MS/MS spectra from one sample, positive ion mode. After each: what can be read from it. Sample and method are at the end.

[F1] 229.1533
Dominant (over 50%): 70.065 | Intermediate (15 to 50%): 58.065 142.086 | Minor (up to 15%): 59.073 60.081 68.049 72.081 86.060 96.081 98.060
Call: The ion is C11H21N2O3+. Likely class: Carboxylic acids and derivatives. Elutes at 1.3 min.
Structure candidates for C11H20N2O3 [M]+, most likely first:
Tmap, CC(C(=O)N1CCCC1C(=O)[O-])[N+](C)(C)C (0.30)
other (0.70)
Annotated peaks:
58.065 C3H8N+ (loss of C8H13NO3)
60.081 C3H10N+ (loss of C8H11NO3)
68.049 C4H6N+ (loss of C7H15NO3)
70.065 C4H8N+ (loss of C7H13NO3)
72.081 C4H10N+ (loss of C7H11NO3)
86.060 C4H8NO+ (loss of C7H13NO2)
96.081 C6H10N+ (loss of C5H11NO3)
98.060 C5H8NO+ (loss of C6H13NO2)
142.086 C7H12NO2+ (loss of C4H9NO)

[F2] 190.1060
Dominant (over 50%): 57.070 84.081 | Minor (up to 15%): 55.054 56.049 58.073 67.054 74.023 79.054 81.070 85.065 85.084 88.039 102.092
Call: The ion is C8H16NO4+. Likely class: Carboxylic acids and derivatives. Elutes at 1.4 min.
Annotated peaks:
55.054 C4H7+ (loss of C4H9NO4)
56.049 C3H6N+ (loss of C5H10O4)
57.070 C4H9+ (loss of C4H7NO4)
67.054 C5H7+ (loss of C3H9NO4)
74.023 C2H4NO2+ (loss of C6H12O2)
79.054 C6H7+ (loss of C2H9NO4)
81.070 C6H9+ (loss of C2H7NO4)
84.081 C5H10N+ (loss of C3H6O4)
85.065 C5H9O+ (loss of C3H7NO3)
88.039 C3H6NO2+ (loss of C5H10O2)
102.092 C5H12NO+ (loss of C3H4O3)

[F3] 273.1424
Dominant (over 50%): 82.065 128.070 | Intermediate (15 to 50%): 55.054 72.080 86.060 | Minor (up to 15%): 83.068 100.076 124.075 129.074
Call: Ion C12H21N2O5+, likely [M+H]+ of C12H20N2O5; structure open. Likely class: Carboxylic acids and derivatives. Elutes at 1.3 min.
Structure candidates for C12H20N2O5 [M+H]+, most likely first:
CC(C)C(NC(=O)C1CCCC(C(=O)O)N1)C(=O)O (in silico) (0.17)
other (0.83)
Annotated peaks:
55.054 C4H7+
72.080 C4H10N+
82.065 C5H8N+ (loss of C7H13NO5)
86.060 C4H8NO+ (loss of C8H13NO4)
100.076 C5H10NO+ (loss of C7H11NO4)
124.075 C7H10NO+ (loss of C5H11NO4)
128.070 C6H10NO2+ (loss of C6H11NO3)

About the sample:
Organism: Scopalina hapalia
Method: UHPLC-HRMS/MS positive mode
Extract: dichloromethane-methanol (1:1) crude extract
Material: marine sponge
Dataset: Scopalina crude extracts
Repository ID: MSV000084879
